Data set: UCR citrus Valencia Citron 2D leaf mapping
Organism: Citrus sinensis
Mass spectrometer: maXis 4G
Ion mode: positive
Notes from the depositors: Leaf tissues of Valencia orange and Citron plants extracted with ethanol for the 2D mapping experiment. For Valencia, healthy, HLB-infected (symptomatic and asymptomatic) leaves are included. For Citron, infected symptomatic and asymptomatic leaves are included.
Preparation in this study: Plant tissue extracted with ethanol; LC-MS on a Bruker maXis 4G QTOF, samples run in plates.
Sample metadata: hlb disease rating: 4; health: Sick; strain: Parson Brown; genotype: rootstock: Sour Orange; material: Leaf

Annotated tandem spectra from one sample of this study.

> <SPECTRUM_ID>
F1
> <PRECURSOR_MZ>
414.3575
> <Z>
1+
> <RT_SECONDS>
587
104.0705, int 100 [C4H10NO2+]
414.3574, int 69 [precursor]
396.3521, int 37
293.2820, int 20 [C20H37O+ loss of C4H11NO3]
370.8781, int 11
265.2912, int 11 [C19H37+ loss of C5H11NO4]
379.3873, int 8
281.3090, int 8
320.1753, int 8
383.3511, int 8
397.3399, int 7
321.8832, int 7
403.4925, int 7
105.0771, int 7
407.8246, int 7
153.1663, int 7
396.0134, int 7
130.9990, int 6
//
Ion formula C24H48NO4+; adduct and structure open.

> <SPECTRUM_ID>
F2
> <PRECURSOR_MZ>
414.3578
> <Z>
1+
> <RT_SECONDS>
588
104.0705, int 100 [C4H10NO2+]
414.3594, int 62 [precursor]
396.3440, int 46 [C24H46NO3+ loss of H2O]
293.2812, int 18 [C20H37O+ loss of C4H11NO3]
368.8752, int 16
310.8730, int 14
97.1017, int 12 [C7H13+]
318.2171, int 12
412.2131, int 11
311.3011, int 10
163.1477, int 10 [C12H19+]
84.0788, int 10
178.1718, int 10
279.8839, int 10
318.7629, int 10
336.3456, int 10
386.8839, int 10
393.7744, int 10
//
Ion formula C24H48NO4+; adduct and structure open.

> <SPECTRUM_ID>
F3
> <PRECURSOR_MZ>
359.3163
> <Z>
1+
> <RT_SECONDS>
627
341.3038, int 100 [C21H41O3+ loss of H2O]
267.2673, int 87 [C18H35O+ loss of C3H8O3]
95.0849, int 30 [C7H11+]
342.3113, int 18
268.2766, int 14
85.1024, int 13 [C6H13+]
109.0989, int 12
99.1178, int 11 [C7H15+]
83.0842, int 9 [C6H11+]
359.3121, int 7 [precursor]
167.1814, int 6
285.2654, int 6
303.2885, int 6 [C18H39O3+ loss of C3H4O]
137.1329, int 5 [C10H17+]
97.1015, int 5 [C7H13+]
249.2641, int 5
343.3099, int 5
151.1470, int 5 [C11H19+]
//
Ion formula C21H43O4+; adduct and structure open.

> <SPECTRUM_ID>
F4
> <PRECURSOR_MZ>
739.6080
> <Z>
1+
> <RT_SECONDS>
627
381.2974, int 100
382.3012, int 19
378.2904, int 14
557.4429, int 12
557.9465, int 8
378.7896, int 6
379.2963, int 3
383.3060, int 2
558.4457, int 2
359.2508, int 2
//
Ion formula C42H84NaO8+; adduct and structure open.

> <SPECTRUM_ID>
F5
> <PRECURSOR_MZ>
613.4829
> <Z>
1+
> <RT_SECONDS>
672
613.4821, int 100 [precursor]
335.2597, int 22 [C21H35O3+]
595.4721, int 10 [C39H63O4+ loss of H2O]
333.2410, int 6 [C21H33O3+]
163.1495, int 5 [C12H19+]
596.4771, int 4
337.2731, int 4 [C21H37O3+]
336.2590, int 4
261.2215, int 4 [C18H29O+]
147.1157, int 3 [C11H15+]
259.2060, int 3 [C18H27O+]
149.1315, int 3 [C11H17+]
161.1316, int 3 [C12H17+]
173.1310, int 3 [C13H17+]
135.1153, int 3 [C10H15+]
121.1014, int 3 [C9H13+]
159.1172, int 2 [C12H15+]
81.0708, int 2 [C6H9+]
//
C39H65O5+; most likely C39H64O5 as [M+H]+. No structure assigned. Class: Glycerolipids.

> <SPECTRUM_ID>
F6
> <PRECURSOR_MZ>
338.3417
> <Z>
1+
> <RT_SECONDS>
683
338.3416, int 100 [precursor]
321.3148, int 11 [C22H41O+ loss of NH3]
83.0856, int 4 [C6H11+]
303.3047, int 4 [C22H39+ loss of H2O + NH3]
97.1015, int 3 [C7H13+]
322.3179, int 2
135.1167, int 2 [C10H15+]
114.0906, int 2 [C6H12NO+]
111.1166, int 2 [C8H15+]
121.1005, int 2 [C9H13+]
109.1009, int 2 [C8H13+]
128.1054, int 2 [C7H14NO+]
95.0851, int 2 [C7H11+]
100.0752, int 1 [C5H10NO+]
123.1164, int 1 [C9H15+]
81.0698, int 1 [C6H9+]
149.1330, int 1 [C11H17+ loss of C11H27NO]
170.1531, int 1 [C10H20NO+ loss of C12H24]
//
[M+H]+ of FA 22:1 amide, C22H43NO; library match, given at the level the spectrum supports. The chain is known only by its carbons and double bonds. Compound class: fatty acid amide.

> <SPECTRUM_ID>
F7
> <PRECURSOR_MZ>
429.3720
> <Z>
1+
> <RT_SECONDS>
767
429.3717, int 100 [precursor]
165.0902, int 46 [C10H13O2+]
427.3028, int 8
90.9789, int 7
163.1126, int 6 [C11H15O+]
137.0972, int 5 [C9H13O+]
205.1209, int 5 [C13H17O2+]
149.0923, int 5
166.0951, int 4
410.3682, int 4
201.1367, int 3
289.2179, int 3 [C19H29O2+ loss of C10H20]
97.0677, int 3
151.0783, int 3
209.1024, int 3
113.1313, int 3 [C8H17+]
363.1997, int 3
121.1003, int 2 [C9H13+]
//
Ion formula C29H49O2+; adduct and structure open.

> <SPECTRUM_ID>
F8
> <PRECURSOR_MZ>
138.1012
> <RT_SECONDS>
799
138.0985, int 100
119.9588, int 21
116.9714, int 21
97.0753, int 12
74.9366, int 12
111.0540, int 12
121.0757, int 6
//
No confident match or formula.

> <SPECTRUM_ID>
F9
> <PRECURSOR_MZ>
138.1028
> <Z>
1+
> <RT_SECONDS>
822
138.1027, int 100 [precursor]
110.0709, int 6 [C5H8N3+ loss of C2H4]
123.0795, int 5
80.9518, int 4
82.0518, int 4
122.0805, int 4
133.9742, int 3
116.9673, int 2
//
C7H12N3+; most likely C7H11N3 as [M+H]+. No structure assigned.

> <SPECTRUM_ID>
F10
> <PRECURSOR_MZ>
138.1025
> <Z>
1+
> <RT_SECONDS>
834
138.1025, int 100 [precursor]
122.0723, int 10 [C6H8N3+ loss of CH4]
120.0642, int 7
82.0646, int 4 [C5H8N+ loss of C2H4N2]
//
C7H12N3+; most likely C7H11N3 as [M+H]+. No structure assigned.
Candidates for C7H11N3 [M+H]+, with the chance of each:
  3-but-2-en-2-yl-4-methyl-1,2,4-triazole, CC=C(C)c1nncn1C, p=0.07
  5-(2-methylprop-1-enyl)-1H-imidazol-2-amine, CC(C)=Cc1cnc(N)[nH]1, p=0.04
  not listed, p=0.89
